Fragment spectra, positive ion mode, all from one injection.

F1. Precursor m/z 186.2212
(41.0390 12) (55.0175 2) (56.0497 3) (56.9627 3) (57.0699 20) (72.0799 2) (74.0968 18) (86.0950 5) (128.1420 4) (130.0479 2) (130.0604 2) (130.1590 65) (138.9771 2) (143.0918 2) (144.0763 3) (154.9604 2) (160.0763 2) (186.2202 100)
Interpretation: Composition C12H28N+; not identified further. Likely class: Organonitrogen compounds. Retention 1213 s.
Assigned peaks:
186.2202 C12H28N+ (precursor)
130.1590 C8H20N+
74.0968 C4H12N+
57.0699 C4H9+
41.0390 C3H5+

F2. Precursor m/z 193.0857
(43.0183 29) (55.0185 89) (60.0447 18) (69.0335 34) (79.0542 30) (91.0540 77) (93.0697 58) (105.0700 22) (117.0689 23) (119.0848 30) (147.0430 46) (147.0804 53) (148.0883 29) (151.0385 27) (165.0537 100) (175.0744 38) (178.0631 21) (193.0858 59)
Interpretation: Composition C11H13O3+; not identified further. Retention 1197 s.
Assigned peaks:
193.0858 C11H13O3+ (precursor)
175.0744 C11H11O2+
165.0537 C9H9O3+
151.0385 C8H7O3+
148.0883 C10H12O+•
147.0804 C10H11O+
147.0430 C9H7O2+
119.0848 C9H11+
117.0689 C9H9+
105.0700 C8H9+
93.0697 C7H9+
91.0540 C7H7+
79.0542 C6H7+
69.0335 C4H5O+
55.0185 C3H3O+
43.0183 C2H3O+

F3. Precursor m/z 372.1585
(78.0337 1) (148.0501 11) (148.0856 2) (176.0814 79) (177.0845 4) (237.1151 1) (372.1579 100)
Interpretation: C19H22ClN5O, seen as [M+H]+; assigned to Trazodone, O=c1n(CCCN2CCN(c3cccc(Cl)c3)CC2)nc2ccccn12. Likely class: Diazinanes. Retention 1179 s.
Assigned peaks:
372.1579 C19H23ClN5O+ (precursor)
176.0814 C9H10N3O+ (piece *CCCn1nc2ccccn2c1=O)
148.0501 C7H6N3O+ (piece *Cn1nc2ccccn2c1=O)
Structure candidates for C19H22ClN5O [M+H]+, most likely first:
Trazodone, O=c1n(CCCN2CCN(c3cccc(Cl)c3)CC2)nc2ccccn12, p=1.00
none of these, p=0.00

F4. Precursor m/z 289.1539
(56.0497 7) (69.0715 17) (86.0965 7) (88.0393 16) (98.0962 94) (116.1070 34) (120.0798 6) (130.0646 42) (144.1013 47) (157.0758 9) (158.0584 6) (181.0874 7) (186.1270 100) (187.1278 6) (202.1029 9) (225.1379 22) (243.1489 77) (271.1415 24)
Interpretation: C16H21N2O3+; most likely C16H20N2O3 as [M+H]+. No structure assigned. Retention 1179 s.
Assigned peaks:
243.1489 C15H19N2O+
225.1379 C15H17N2+
186.1270 C13H16N+
157.0758 C10H9N2+
144.1013 C7H14NO2+
130.0646 C9H8N+
120.0798 C8H10N+
116.1070 C6H14NO+
98.0962 C6H12N+
88.0393 C3H6NO2+
86.0965 C5H12N+
56.0497 C3H6N+
Structure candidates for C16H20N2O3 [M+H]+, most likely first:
CCC(C)C(NCC(=O)c1c[nH]c2ccccc12)C(=O)O (in silico), p=0.15
none of these, p=0.85

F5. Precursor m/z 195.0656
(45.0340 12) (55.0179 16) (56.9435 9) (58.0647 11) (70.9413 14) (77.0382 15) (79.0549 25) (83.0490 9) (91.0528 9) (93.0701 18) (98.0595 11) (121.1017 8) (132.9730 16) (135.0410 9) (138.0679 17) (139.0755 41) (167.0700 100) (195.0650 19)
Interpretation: Composition C10H11O4+; not identified further. Retention 1228 s.
Assigned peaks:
195.0650 C10H11O4+ (precursor)
167.0700 C9H11O3+
139.0755 C8H11O2+
138.0679 C8H10O2+•
93.0701 C7H9+
83.0490 C5H7O+
79.0549 C6H7+
77.0382 C6H5+
55.0179 C3H3O+
45.0340 C2H5O+

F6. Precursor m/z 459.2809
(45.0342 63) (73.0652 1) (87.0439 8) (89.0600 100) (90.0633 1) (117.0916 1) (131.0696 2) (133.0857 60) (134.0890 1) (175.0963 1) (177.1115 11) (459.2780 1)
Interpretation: Composition C20H43O11+; not identified further. Likely class: Organooxygen compounds. Retention 1196 s.
Assigned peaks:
459.2780 C20H43O11+ (precursor)
177.1115 C8H17O4+
133.0857 C6H13O3+
89.0600 C4H9O2+
87.0439 C4H7O2+
45.0342 C2H5O+

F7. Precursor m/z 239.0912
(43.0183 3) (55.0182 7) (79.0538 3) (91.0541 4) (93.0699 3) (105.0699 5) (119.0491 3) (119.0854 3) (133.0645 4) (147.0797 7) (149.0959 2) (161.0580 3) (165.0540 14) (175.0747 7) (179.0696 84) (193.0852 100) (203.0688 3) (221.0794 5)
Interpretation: C12H15O5+; most likely C12H14O5 as [M+H]+. No structure assigned. Retention 1190 s.
Assigned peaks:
221.0794 C12H13O4+
193.0852 C11H13O3+
179.0696 C10H11O3+
175.0747 C11H11O2+
165.0540 C9H9O3+
147.0797 C10H11O+
133.0645 C9H9O+
105.0699 C8H9+
91.0541 C7H7+
55.0182 C3H3O+
Structure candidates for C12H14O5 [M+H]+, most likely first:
3-carboxy-4-methyl-5-propylene-2-furanpropanoic acid, CC=Cc1oc(CCC(=O)O)c(C(=O)O)c1C, p=0.23
3,4-dimethyl-5-carboxyethyl-2-furanacrylic acid, Cc1c(C=CC(=O)O)oc(CCC(=O)O)c1C, p=0.05
none of these, p=0.72

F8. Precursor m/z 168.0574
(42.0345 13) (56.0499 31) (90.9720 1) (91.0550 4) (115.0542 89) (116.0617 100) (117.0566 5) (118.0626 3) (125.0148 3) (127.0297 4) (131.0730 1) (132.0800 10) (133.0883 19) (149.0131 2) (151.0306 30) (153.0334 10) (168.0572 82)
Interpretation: Composition C9H11ClN+; not identified further. Likely class: Benzene and substituted derivatives. Retention 1187 s.
Assigned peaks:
168.0572 C9H11ClN+ (precursor)
153.0334 C8H8ClN+•
151.0306 C9H8Cl+
132.0800 C9H10N+
116.0617 C9H8+•
56.0499 C3H6N+
42.0345 C2H4N+

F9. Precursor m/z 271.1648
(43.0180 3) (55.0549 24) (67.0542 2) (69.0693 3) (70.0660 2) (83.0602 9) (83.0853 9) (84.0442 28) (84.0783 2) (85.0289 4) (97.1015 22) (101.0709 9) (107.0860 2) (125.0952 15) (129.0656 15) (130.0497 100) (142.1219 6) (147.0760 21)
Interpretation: C13H23N2O4+; most likely C13H22N2O4 as [M+H]+. No structure assigned. Likely class: Carboxylic acids and derivatives. Retention 1224 s.
Assigned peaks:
147.0760 C5H11N2O3+
142.1219 C8H16NO+
130.0497 C5H8NO3+
129.0656 C5H9N2O2+
125.0952 C8H13O+
101.0709 C4H9N2O+
97.1015 C7H13+
84.0442 C4H6NO+
83.0853 C6H11+
83.0602 C4H7N2+
55.0549 C4H7+

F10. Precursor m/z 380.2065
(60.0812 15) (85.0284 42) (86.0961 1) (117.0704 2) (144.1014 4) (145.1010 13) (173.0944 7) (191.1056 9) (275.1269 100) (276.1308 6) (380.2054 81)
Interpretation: C20H30NO6+; most likely C20H29NO6 as [M+H]+. No structure assigned. Retention 1220 s.
Assigned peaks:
380.2054 C20H30NO6+ (precursor)
275.1269 C16H19O4+
191.1056 C12H15O2+
145.1010 C11H13+
144.1014 C7H14NO2+
85.0284 C4H5O2+
60.0812 C3H10N+
Structure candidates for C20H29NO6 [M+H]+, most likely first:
CC(Cc1ccc(C(C)C(=O)O)cc1)C(=O)OC(CC(=O)[O-])C[N+](C)(C)C (in silico), p=0.12
CC(Cc1ccc(C(C)C(=O)OC(CC(=O)[O-])C[N+](C)(C)C)cc1)C(=O)O (in silico), p=0.06
none of these, p=0.82

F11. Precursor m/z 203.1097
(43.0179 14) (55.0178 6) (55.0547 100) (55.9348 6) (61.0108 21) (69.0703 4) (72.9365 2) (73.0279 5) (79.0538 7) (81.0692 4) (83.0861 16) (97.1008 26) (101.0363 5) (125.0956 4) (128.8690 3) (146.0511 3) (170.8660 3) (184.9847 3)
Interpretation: Composition C10H19O2S+; not identified further. Retention 1214 s.
Assigned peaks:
125.0956 C8H13O+
97.1008 C7H13+
83.0861 C6H11+
79.0538 C6H7+
73.0279 C3H5O2+
61.0108 C2H5S+
55.0547 C4H7+
55.0178 C3H3O+
43.0179 C2H3O+

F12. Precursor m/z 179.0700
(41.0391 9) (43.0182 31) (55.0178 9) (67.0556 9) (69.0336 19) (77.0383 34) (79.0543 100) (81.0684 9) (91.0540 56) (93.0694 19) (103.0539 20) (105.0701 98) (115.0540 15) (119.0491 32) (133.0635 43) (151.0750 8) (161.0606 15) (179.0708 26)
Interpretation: Composition C10H11O3+; not identified further. Retention 1197 s.
Assigned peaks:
179.0708 C10H11O3+ (precursor)
151.0750 C9H11O2+
119.0491 C8H7O+
115.0540 C9H7+
105.0701 C8H9+
103.0539 C8H7+
93.0694 C7H9+
91.0540 C7H7+
79.0543 C6H7+
77.0383 C6H5+
69.0336 C4H5O+
55.0178 C3H3O+
43.0182 C2H3O+
41.0391 C3H5+

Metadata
Source: Homo sapiens
MS platform: 6545 Q-TOF LC/MS
Dataset: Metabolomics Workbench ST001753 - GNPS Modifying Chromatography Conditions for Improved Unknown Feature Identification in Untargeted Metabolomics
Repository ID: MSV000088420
